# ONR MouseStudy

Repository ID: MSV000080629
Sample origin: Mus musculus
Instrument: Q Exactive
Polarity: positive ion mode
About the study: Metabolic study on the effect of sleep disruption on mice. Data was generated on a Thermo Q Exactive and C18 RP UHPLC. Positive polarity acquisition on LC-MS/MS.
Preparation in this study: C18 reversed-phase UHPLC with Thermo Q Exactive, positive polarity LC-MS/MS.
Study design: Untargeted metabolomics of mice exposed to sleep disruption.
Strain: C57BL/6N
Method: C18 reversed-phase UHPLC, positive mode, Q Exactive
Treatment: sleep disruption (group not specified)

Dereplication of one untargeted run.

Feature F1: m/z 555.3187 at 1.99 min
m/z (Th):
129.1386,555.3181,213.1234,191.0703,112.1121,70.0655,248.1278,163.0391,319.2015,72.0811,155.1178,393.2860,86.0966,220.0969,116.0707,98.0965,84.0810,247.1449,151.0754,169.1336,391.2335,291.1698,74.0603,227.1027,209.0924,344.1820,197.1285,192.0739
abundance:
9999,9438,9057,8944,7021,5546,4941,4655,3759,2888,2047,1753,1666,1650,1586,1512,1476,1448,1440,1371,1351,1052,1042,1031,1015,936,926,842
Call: Ion C30H43N4O6+, likely [M+H]+ of C30H42N4O6; structure open.
Assigned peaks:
- 70.0655: C4H8N+
- 72.0811: C4H10N+
- 74.0603: C3H8NO+
- 84.0810: C5H10N+
- 86.0966: C5H12N+
- 98.0965: C6H12N+
- 112.1121: C7H14N+
- 116.0707: C5H10NO2+
- 129.1386: C7H17N2+
- 151.0754: C9H11O2+
- 155.1178: C8H15N2O+
- 163.0391: C9H7O3+
- 169.1336: C9H17N2O+
- 191.0703: C11H11O3+
- 197.1285: C10H17N2O2+
- 209.0924: C10H13N2O3+
- 213.1234: C10H17N2O3+
- 220.0969: C12H14NO3+
- 227.1027: C10H15N2O4+
- 247.1449: C14H19N2O2+
- 248.1278: C14H18NO3+
- 291.1698: C16H23N2O3+
- 319.2015: C18H27N2O3+
- 344.1820: C15H26N3O6+
- 391.2335: C20H31N4O4+ (loss of C10H12O2)
- 393.2860: C21H37N4O3+ (loss of C9H6O3)
- 555.3181: precursor

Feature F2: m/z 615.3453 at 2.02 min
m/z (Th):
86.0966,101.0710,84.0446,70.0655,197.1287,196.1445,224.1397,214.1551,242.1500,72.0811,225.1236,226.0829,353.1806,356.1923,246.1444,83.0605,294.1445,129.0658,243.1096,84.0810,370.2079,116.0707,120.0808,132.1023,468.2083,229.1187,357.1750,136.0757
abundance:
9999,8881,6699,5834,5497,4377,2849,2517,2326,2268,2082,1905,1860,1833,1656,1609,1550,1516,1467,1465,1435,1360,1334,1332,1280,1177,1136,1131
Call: Ion C26H47N8O9+, likely [M+H]+ of C26H46N8O9; structure open.
Assigned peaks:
- 70.0655: C4H8N+
- 72.0811: C4H10N+
- 83.0605: C4H7N2+
- 84.0446: C4H6NO+
- 84.0810: C5H10N+
- 86.0966: C5H12N+
- 101.0710: C4H9N2O+
- 116.0707: C5H10NO2+
- 120.0808: C8H10N+
- 129.0658: C5H9N2O2+
- 132.1023: C6H14NO2+
- 136.0757: C8H10NO+
- 196.1445: C10H18N3O+
- 197.1287: C10H17N2O2+
- 214.1551: C10H20N3O2+
- 224.1397: C11H18N3O2+
- 225.1236: C11H17N2O3+
- 242.1500: C11H20N3O3+
- 246.1444: C10H20N3O4+
- 294.1445: C14H20N3O4+
- 468.2083: C20H30N5O8+ (loss of C6H17N3O)

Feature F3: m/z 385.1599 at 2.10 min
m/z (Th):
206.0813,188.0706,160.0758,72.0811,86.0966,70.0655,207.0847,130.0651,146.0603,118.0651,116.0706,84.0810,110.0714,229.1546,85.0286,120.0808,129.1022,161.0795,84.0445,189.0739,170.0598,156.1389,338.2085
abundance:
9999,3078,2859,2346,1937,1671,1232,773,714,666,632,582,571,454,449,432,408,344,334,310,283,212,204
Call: Ion C17H25N2O8+, likely [M+NH4]+ of C17H21NO8; structure open.
Ranked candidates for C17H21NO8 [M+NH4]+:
- O=C(O)C(Cc1c[nH]c2ccccc12)OC1OC(CO)C(O)C(O)C1O (in silico), p=0.12
- something else, p=0.88
Assigned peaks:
- 70.0655: C4H8N+
- 72.0811: C4H10N+
- 84.0810: C5H10N+
- 85.0286: C4H5O2+
- 86.0966: C5H12N+
- 116.0706: C5H10NO2+
- 118.0651: C8H8N+
- 120.0808: C8H10N+
- 129.1022: C6H13N2O+
- 130.0651: C9H8N+
- 146.0603: C9H8NO+
- 160.0758: C10H10NO+
- 188.0706: C11H10NO2+ (loss of C6H15NO6)
- 206.0813: C11H12NO3+ (loss of C6H13NO5)
- 229.1546: C11H21N2O3+ (loss of C6H4O5)

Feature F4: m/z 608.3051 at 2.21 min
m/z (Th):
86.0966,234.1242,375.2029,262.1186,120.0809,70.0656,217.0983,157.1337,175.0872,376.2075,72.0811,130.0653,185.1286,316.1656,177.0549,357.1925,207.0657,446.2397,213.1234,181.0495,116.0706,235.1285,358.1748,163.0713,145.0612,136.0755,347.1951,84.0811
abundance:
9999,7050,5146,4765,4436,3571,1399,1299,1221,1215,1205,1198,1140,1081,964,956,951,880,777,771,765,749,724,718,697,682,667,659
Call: Ion C27H42N7O9+, likely [M+H]+ of C27H41N7O9; structure open.
Assigned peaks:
- 70.0656: C4H8N+
- 72.0811: C4H10N+
- 84.0811: C5H10N+
- 86.0966: C5H12N+
- 116.0706: C5H10NO2+
- 120.0809: C8H10N+
- 130.0653: C9H8N+
- 136.0755: C8H10NO+
- 145.0612: C5H9N2O3+
- 157.1337: C8H17N2O+
- 163.0713: C5H11N2O4+
- 175.0872: C10H11N2O+
- 177.0549: C10H9O3+
- 181.0495: C9H9O4+
- 185.1286: C9H17N2O2+
- 213.1234: C10H17N2O3+
- 217.0983: C12H13N2O2+
- 234.1242: C12H16N3O2+
- 262.1186: C13H16N3O3+
- 316.1656: C17H22N3O3+

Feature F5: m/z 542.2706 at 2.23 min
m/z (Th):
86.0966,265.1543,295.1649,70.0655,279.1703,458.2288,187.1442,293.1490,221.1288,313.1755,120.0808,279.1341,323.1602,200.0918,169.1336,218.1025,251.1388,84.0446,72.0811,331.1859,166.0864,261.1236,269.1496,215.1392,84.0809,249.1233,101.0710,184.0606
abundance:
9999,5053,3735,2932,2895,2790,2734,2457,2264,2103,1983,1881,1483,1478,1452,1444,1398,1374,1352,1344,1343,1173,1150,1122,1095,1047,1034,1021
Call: Ion C25H40N3O10+, likely [M+H]+ of C25H39N3O10; structure open.
Ranked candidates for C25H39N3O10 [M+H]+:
- CC(C)CC(NC(=O)C(NCC(=O)C(O)C(O)C(O)CO)C(C)O)C(=O)NC(Cc1ccccc1)C(=O)O (in silico), p=0.16
- CCC(C)C(NC(=O)C(NCC(=O)C(O)C(O)C(O)CO)C(C)O)C(=O)NC(Cc1ccccc1)C(=O)O (in silico), p=0.03
- something else, p=0.81
Assigned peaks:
- 70.0655: C4H8N+
- 72.0811: C4H10N+
- 84.0446: C4H6NO+
- 84.0809: C5H10N+
- 86.0966: C5H12N+
- 101.0710: C4H9N2O+
- 120.0808: C8H10N+
- 166.0864: C9H12NO2+
- 169.1336: C9H17N2O+
- 184.0606: C8H10NO4+
- 187.1442: C9H19N2O2+
- 200.0918: C9H14NO4+
- 215.1392: C10H19N2O3+
- 218.1025: C9H16NO5+
- 221.1288: C12H17N2O2+
- 249.1233: C13H17N2O3+
- 251.1388: C13H19N2O3+
- 261.1236: C14H17N2O3+
- 265.1543: C14H21N2O3+
- 269.1496: C13H21N2O4+
- 279.1341: C14H19N2O4+
- 279.1703: C15H23N2O3+
- 293.1490: C15H21N2O4+
- 295.1649: C15H23N2O4+
- 313.1755: C15H25N2O5+
- 323.1602: C16H23N2O5+
- 331.1859: C15H27N2O6+
- 458.2288: C24H32N3O6+ (loss of CH8O4)

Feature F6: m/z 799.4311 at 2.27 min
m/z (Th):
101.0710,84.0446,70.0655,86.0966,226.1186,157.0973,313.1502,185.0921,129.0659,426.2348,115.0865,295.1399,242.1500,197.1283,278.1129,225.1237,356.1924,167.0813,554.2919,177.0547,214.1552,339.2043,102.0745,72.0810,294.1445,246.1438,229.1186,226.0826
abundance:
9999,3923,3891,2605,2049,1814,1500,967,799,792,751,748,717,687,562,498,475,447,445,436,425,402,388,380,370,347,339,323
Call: Ion C34H59N10O12+, likely [M+H]+ of C34H58N10O12; structure open.
Assigned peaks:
- 70.0655: C4H8N+
- 84.0446: C4H6NO+
- 86.0966: C5H12N+
- 101.0710: C4H9N2O+
- 115.0865: C5H11N2O+
- 129.0659: C5H9N2O2+
- 157.0973: C7H13N2O2+
- 167.0813: C8H11N2O2+
- 177.0547: C10H9O3+
- 185.0921: C8H13N2O3+
- 197.1283: C10H17N2O2+
- 214.1552: C10H20N3O2+
- 225.1237: C11H17N2O3+
- 226.1186: C10H16N3O3+
- 242.1500: C11H20N3O3+
- 278.1129: C13H16N3O4+

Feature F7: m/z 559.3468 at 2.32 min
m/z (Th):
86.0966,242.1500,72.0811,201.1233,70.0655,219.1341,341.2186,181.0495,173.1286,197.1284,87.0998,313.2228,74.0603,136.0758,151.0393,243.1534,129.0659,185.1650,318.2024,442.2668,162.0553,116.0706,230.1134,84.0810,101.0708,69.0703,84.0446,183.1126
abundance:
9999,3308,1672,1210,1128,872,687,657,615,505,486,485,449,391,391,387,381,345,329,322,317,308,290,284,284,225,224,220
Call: Ion C25H47N6O8+, likely [M+H]+ of C25H46N6O8; structure open.
Assigned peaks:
- 70.0655: C4H8N+
- 72.0811: C4H10N+
- 74.0603: C3H8NO+
- 86.0966: C5H12N+
- 173.1286: C8H17N2O2+
- 181.0495: C9H9O4+
- 197.1284: C10H17N2O2+
- 201.1233: C9H17N2O3+
- 219.1341: C9H19N2O4+
- 242.1500: C11H20N3O3+
- 313.2228: C15H29N4O3+

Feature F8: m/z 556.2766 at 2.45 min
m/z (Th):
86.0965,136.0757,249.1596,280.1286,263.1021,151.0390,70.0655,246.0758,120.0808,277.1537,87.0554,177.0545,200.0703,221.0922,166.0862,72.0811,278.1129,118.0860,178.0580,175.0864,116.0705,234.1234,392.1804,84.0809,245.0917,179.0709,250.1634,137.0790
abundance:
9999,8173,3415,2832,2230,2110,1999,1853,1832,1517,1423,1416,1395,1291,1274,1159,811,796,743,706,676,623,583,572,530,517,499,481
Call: Ion C28H38N5O7+, likely [M+H]+ of C28H37N5O7; structure open. Likely class: Polypeptides.
Ranked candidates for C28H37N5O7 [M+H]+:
- CCC(C)C(N)C(=O)NC(Cc1ccc(O)cc1)C(=O)NC(CC(N)=O)C(=O)NC(Cc1ccccc1)C(=O)O (in silico), p=0.12
- something else, p=0.88
Assigned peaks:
- 70.0655: C4H8N+
- 72.0811: C4H10N+
- 84.0809: C5H10N+
- 86.0965: C5H12N+
- 87.0554: C3H7N2O+
- 116.0705: C5H10NO2+
- 118.0860: C5H12NO2+
- 120.0808: C8H10N+
- 136.0757: C8H10NO+
- 151.0390: C8H7O3+
- 166.0862: C9H12NO2+
- 175.0864: C10H11N2O+
- 177.0545: C10H9O3+
- 179.0709: C10H11O3+
- 200.0703: C12H10NO2+
- 221.0922: C11H13N2O3+
- 234.1234: C12H16N3O2+
- 245.0917: C13H13N2O3+
- 246.0758: C13H12NO4+
- 249.1596: C14H21N2O2+
- 263.1021: C13H15N2O4+
- 278.1129: C13H16N3O4+
- 280.1286: C13H18N3O4+
- 392.1804: C19H26N3O6+ (loss of C9H12N2O)

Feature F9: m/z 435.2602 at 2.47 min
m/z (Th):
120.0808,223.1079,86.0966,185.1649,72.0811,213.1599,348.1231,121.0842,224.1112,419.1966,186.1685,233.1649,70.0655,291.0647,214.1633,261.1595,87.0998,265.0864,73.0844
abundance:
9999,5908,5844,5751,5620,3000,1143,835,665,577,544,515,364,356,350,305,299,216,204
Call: Ion C22H35N4O5+, likely [M+H]+ of C22H34N4O5; structure open.
Ranked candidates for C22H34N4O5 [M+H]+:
- CC(C)CC(NC(=O)C(N)C(C)C)C(=O)NC(Cc1ccccc1)C(=O)NCC(=O)O (in silico), p=0.12
- CCC(C)C(NC(=O)C(N)C(C)C)C(=O)NC(Cc1ccccc1)C(=O)NCC(=O)O (in silico), p=0.03
- something else, p=0.85
Assigned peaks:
- 72.0811: C4H10N+
- 86.0966: C5H12N+
- 120.0808: C8H10N+
- 185.1649: C10H21N2O+
- 213.1599: C11H21N2O2+
- 223.1079: C11H15N2O3+
- 233.1649: C14H21N2O+

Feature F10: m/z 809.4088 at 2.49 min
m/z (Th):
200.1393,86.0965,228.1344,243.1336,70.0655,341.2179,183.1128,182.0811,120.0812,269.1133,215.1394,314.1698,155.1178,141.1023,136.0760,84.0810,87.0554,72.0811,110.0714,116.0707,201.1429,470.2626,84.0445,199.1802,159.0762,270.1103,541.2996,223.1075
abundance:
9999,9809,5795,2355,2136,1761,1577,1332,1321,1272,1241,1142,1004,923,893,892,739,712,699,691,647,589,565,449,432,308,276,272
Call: Ion C36H57N8O13+, likely [M+H]+ of C36H56N8O13; structure open.
Assigned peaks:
- 70.0655: C4H8N+
- 72.0811: C4H10N+
- 84.0445: C4H6NO+
- 84.0810: C5H10N+
- 86.0965: C5H12N+
- 87.0554: C3H7N2O+
- 110.0714: C5H8N3+
- 116.0707: C5H10NO2+
- 120.0812: C8H10N+
- 136.0760: C8H10NO+
- 141.1023: C7H13N2O+
- 155.1178: C8H15N2O+
- 159.0762: C6H11N2O3+
- 182.0811: C9H12NO3+
- 183.1128: C9H15N2O2+
- 199.1802: C11H23N2O+
- 200.1393: C9H18N3O2+
- 215.1394: C10H19N2O3+
- 228.1344: C10H18N3O3+
- 243.1336: C11H19N2O4+

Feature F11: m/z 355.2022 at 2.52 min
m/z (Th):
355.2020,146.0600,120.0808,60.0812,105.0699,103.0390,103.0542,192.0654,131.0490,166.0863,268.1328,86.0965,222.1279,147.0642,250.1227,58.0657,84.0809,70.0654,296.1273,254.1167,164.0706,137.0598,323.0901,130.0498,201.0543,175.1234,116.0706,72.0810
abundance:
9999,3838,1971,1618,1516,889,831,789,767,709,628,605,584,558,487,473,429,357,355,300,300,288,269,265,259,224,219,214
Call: Ion C21H27N2O3+, likely [M]+ of C21H27N2O3; structure open.
Ranked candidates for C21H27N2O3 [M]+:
- C[N+](C)(C)C(Cc1ccccc1)C(=O)NC(Cc1ccccc1)C(=O)O (in silico), p=0.22
- something else, p=0.78
Assigned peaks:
- 58.0657: C3H8N+
- 60.0812: C3H10N+
- 70.0654: C4H8N+
- 72.0810: C4H10N+
- 84.0809: C5H10N+
- 86.0965: C5H12N+
- 103.0390: C4H7O3+
- 103.0542: C8H7+
- 105.0699: C8H9+
- 116.0706: C5H10NO2+
- 120.0808: C8H10N+
- 130.0498: C5H8NO3+
- 131.0490: C9H7O+
- 137.0598: C8H9O2+
- 146.0600: C9H8NO+
- 164.0706: C9H10NO2+ (loss of C12H17NO)
- 166.0863: C9H12NO2+ (loss of C12H15NO)
- 175.1234: C11H15N2+ (loss of C10H12O3)
- 192.0654: C10H10NO3+ (loss of C11H17N)
- 201.0543: C12H9O3+ (loss of C9H18N2)
- 222.1279: C16H16N+ (loss of C5H11NO3)
- 250.1227: C17H16NO+ (loss of C4H11NO2)
- 254.1167: C16H16NO2+ (loss of C5H11NO)
- 268.1328: C17H18NO2+ (loss of C4H9NO)
- 296.1273: C18H18NO3+ (loss of C3H9N)
- 355.2020: precursor

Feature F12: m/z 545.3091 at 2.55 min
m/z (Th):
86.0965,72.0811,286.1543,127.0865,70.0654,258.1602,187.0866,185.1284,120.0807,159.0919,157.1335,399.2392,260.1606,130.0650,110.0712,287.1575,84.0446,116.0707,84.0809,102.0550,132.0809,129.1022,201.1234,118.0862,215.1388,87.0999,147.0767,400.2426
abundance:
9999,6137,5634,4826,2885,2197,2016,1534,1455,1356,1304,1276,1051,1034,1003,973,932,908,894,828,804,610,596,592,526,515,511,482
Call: Ion C27H41N6O6+, likely [M+H]+ of C27H40N6O6; structure open.
Assigned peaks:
- 70.0654: C4H8N+
- 72.0811: C4H10N+
- 84.0446: C4H6NO+
- 84.0809: C5H10N+
- 86.0965: C5H12N+
- 102.0550: C4H8NO2+
- 110.0712: C5H8N3+
- 116.0707: C5H10NO2+
- 118.0862: C5H12NO2+
- 120.0807: C8H10N+
- 127.0865: C6H11N2O+
- 129.1022: C6H13N2O+
- 130.0650: C9H8N+
- 132.0809: C9H10N+
- 147.0767: C5H11N2O3+
- 157.1335: C8H17N2O+
- 159.0919: C10H11N2+
- 185.1284: C9H17N2O2+
- 187.0866: C11H11N2O+
- 201.1234: C9H17N2O3+
- 215.1388: C10H19N2O3+
- 258.1602: C15H20N3O+
- 260.1606: C11H22N3O4+
- 286.1543: C16H20N3O2+
- 399.2392: C22H31N4O3+ (loss of C5H10N2O3)

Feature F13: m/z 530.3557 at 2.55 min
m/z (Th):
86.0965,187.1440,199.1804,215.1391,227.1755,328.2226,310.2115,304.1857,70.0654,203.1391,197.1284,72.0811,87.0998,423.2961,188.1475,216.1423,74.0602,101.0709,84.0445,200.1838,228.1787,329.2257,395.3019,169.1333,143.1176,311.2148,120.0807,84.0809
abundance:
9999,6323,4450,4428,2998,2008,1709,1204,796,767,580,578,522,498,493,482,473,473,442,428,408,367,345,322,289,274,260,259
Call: Ion C25H48N5O7+, likely [M+H]+ of C25H47N5O7; structure open. Likely class: Carboxylic acids and derivatives.
Assigned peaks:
- 70.0654: C4H8N+
- 72.0811: C4H10N+
- 74.0602: C3H8NO+
- 84.0445: C4H6NO+
- 86.0965: C5H12N+
- 101.0709: C4H9N2O+
- 187.1440: C9H19N2O2+
- 197.1284: C10H17N2O2+
- 199.1804: C11H23N2O+
- 203.1391: C9H19N2O3+
- 215.1391: C10H19N2O3+
- 227.1755: C12H23N2O2+
- 304.1857: C13H26N3O5+
- 310.2115: C16H28N3O3+
- 328.2226: C16H30N3O4+
- 423.2961: C22H39N4O4+ (loss of C3H9NO3)

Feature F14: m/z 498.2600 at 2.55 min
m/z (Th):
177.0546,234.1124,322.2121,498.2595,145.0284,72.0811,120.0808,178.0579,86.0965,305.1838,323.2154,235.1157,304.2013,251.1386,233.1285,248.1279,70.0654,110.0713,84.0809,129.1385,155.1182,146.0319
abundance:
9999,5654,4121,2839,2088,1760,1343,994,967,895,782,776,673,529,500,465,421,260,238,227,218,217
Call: Ion C27H36N3O6+, likely [M+H]+ of C27H35N3O6; structure open. Likely class: Cinnamic acids and derivatives.
Ranked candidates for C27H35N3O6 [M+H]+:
- COc1cc(C=CC(=O)NCCCN(CCCCN)C(=O)C=Cc2ccc(O)c(OC)c2)ccc1O, p=0.29
- Di-feruloyl-spermidine, COc1cc(C=CC(=O)NCCCCNCCCNC(=O)C=Cc2ccc(O)c(OC)c2)ccc1O, p=0.17
- COc1cc(C=CC(=O)NCCCCN(CCCN)C(=O)C=Cc2ccc(O)c(OC)c2)ccc1O, p=0.05
- something else, p=0.49
Assigned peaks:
- 70.0654: C4H8N+
- 72.0811: C4H10N+
- 86.0965: C5H12N+
- 120.0808: C8H10N+
- 145.0284: C9H5O2+
- 177.0546: C10H9O3+
- 233.1285: C13H17N2O2+
- 234.1124: C13H16NO3+
- 248.1279: C14H18NO3+
- 251.1386: C13H19N2O3+
- 304.2013: C17H26N3O2+ (loss of C10H10O4)
- 322.2121: C17H28N3O3+ (loss of C10H8O3)
- 498.2595: precursor

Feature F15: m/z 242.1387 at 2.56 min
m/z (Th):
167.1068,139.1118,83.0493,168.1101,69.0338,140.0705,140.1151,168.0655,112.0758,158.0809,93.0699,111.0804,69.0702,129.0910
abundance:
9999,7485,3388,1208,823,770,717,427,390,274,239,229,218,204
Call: Composition C12H20NO4+; not identified further. Likely class: Carboxylic acids and derivatives.
Assigned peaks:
- 69.0338: C4H5O+ (loss of C8H15NO3)
- 83.0493: C5H7O+ (loss of C7H13NO3)
- 139.1118: C9H15O+ (loss of C3H5NO3)
- 140.0705: C7H10NO2+ (loss of C5H10O2)
- 167.1068: C10H15O2+ (loss of C2H5NO2)
- 168.0655: C8H10NO3+ (loss of C4H10O)

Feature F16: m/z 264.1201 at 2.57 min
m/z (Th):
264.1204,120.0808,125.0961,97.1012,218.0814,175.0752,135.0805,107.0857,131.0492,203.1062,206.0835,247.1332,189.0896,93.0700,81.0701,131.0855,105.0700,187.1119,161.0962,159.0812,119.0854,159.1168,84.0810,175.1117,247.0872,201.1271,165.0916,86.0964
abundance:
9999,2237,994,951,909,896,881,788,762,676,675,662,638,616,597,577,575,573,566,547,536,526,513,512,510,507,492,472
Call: Ion C12H19NNaO4+, likely [M+Na]+ of C12H19NO4; structure open. Another ion of the same compound would help confirm this.
Assigned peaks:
- 81.0701: C6H9+ (loss of C6H10NNaO4)
- 84.0810: C5H10N+ (loss of C7H9NaO4)
- 86.0964: C5H12N+ (loss of C7H7NaO4)
- 93.0700: C7H9+ (loss of C5H10NNaO4)
- 97.1012: C7H13+ (loss of C5H6NNaO4)
- 105.0700: C8H9+ (loss of C4H10NNaO4)
- 107.0857: C8H11+ (loss of C4H8NNaO4)
- 119.0854: C9H11+ (loss of C3H8NNaO4)
- 120.0808: C8H10N+ (loss of C4H9NaO4)
- 125.0961: C8H13O+ (loss of C4H6NNaO3)
- 131.0492: C9H7O+ (loss of C3H12NNaO3)
- 131.0855: C10H11+ (loss of C2H8NNaO4)
- 135.0805: C9H11O+ (loss of C3H8NNaO3)
- 159.0812: C11H11O+ (loss of CH8NNaO3)
- 161.0962: C11H13O+ (loss of CH6NNaO3)
- 165.0916: C10H13O2+ (loss of C2H6NNaO2)
- 175.0752: C11H11O2+ (loss of CH8NNaO2)
- 175.1117: C12H15O+ (loss of H4NNaO3)
- 189.0896: C10H14NaO2+ (loss of C2H5NO2)
- 264.1204: precursor

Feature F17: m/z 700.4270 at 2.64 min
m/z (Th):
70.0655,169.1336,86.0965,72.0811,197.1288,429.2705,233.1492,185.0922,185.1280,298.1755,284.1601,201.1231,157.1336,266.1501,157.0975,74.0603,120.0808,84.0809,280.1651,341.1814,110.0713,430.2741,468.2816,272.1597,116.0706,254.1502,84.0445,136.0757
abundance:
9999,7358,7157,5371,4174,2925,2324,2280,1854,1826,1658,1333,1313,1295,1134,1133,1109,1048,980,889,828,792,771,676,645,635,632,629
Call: Ion C32H58N7O10+, likely [M+H]+ of C32H57N7O10; structure open.
Assigned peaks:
- 70.0655: C4H8N+
- 72.0811: C4H10N+
- 74.0603: C3H8NO+
- 84.0445: C4H6NO+
- 84.0809: C5H10N+
- 86.0965: C5H12N+
- 110.0713: C5H8N3+
- 116.0706: C5H10NO2+
- 120.0808: C8H10N+
- 136.0757: C8H10NO+
- 157.0975: C7H13N2O2+
- 157.1336: C8H17N2O+
- 169.1336: C9H17N2O+
- 185.0922: C8H13N2O3+
- 185.1280: C9H17N2O2+
- 197.1288: C10H17N2O2+
- 201.1231: C9H17N2O3+
- 233.1492: C10H21N2O4+
- 254.1502: C12H20N3O3+
- 266.1501: C13H20N3O3+
- 272.1597: C12H22N3O4+
- 280.1651: C14H22N3O3+
- 284.1601: C13H22N3O4+
- 298.1755: C14H24N3O4+

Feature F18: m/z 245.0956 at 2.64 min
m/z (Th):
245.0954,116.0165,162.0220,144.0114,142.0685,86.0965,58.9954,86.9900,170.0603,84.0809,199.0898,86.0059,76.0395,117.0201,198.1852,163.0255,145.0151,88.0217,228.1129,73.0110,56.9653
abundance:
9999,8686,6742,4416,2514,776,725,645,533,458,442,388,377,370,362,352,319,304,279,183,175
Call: Ion C10H17N2O3S+, likely [M+H]+ of C10H16N2O3S; structure open.
Assigned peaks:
- 58.9954: C2H3S+ (loss of C8H14N2O3)
- 76.0395: C2H6NO2+ (loss of C8H11NOS)
- 84.0809: C5H10N+ (loss of C5H7NO3S)
- 86.0059: C3H4NS+ (loss of C7H13NO3)
- 86.0965: C5H12N+ (loss of C5H5NO3S)
- 86.9900: C3H3OS+ (loss of C7H14N2O2)
- 116.0165: C4H6NOS+ (loss of C6H11NO2)
- 142.0685: C7H12NS+ (loss of C3H5NO3)
- 144.0114: C5H6NO2S+ (loss of C5H11NO)
- 162.0220: C5H8NO3S+ (loss of C5H9N)
- 199.0898: C9H15N2OS+ (loss of CH2O2)
- 245.0954: precursor

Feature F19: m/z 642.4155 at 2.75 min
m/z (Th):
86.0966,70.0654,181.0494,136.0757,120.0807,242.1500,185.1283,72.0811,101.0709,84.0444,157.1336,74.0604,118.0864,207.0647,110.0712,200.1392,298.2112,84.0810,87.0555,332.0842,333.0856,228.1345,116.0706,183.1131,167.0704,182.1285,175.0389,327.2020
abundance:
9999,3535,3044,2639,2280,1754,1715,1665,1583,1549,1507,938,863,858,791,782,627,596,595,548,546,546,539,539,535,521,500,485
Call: Ion C30H56N7O8+, likely [M+H]+ of C30H55N7O8; structure open.
Assigned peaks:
- 70.0654: C4H8N+
- 72.0811: C4H10N+
- 74.0604: C3H8NO+
- 84.0444: C4H6NO+
- 84.0810: C5H10N+
- 86.0966: C5H12N+
- 87.0555: C3H7N2O+
- 101.0709: C4H9N2O+
- 110.0712: C5H8N3+
- 116.0706: C5H10NO2+
- 118.0864: C5H12NO2+
- 120.0807: C8H10N+
- 136.0757: C8H10NO+
- 157.1336: C8H17N2O+
- 167.0704: C9H11O3+
- 175.0389: C10H7O3+
- 181.0494: C9H9O4+
- 182.1285: C9H16N3O+
- 183.1131: C9H15N2O2+
- 185.1283: C9H17N2O2+
- 200.1392: C9H18N3O2+
- 207.0647: C11H11O4+
- 228.1345: C10H18N3O3+
- 242.1500: C11H20N3O3+
- 332.0842: C10H14N5O8+

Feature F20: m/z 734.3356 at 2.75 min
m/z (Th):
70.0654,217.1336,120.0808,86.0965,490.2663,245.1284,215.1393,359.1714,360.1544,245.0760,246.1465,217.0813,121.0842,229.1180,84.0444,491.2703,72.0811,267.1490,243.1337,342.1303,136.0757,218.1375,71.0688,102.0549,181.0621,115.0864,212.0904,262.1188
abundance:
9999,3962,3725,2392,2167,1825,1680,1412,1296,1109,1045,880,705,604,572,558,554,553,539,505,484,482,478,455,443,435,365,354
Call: Ion C33H48N7O12+, likely [M+H]+ of C33H47N7O12; structure open. Likely class: Polypeptides.
Assigned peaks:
- 70.0654: C4H8N+
- 72.0811: C4H10N+
- 84.0444: C4H6NO+
- 86.0965: C5H12N+
- 102.0549: C4H8NO2+
- 115.0864: C5H11N2O+
- 120.0808: C8H10N+
- 136.0757: C8H10NO+
- 215.1393: C10H19N2O3+
- 217.0813: C8H13N2O5+
- 217.1336: C13H17N2O+
- 229.1180: C10H17N2O4+
- 243.1337: C11H19N2O4+
- 245.0760: C9H13N2O6+
- 245.1284: C14H17N2O2+
- 246.1465: C11H16N7+
- 267.1490: C17H19N2O+
- 360.1544: C18H22N3O5+
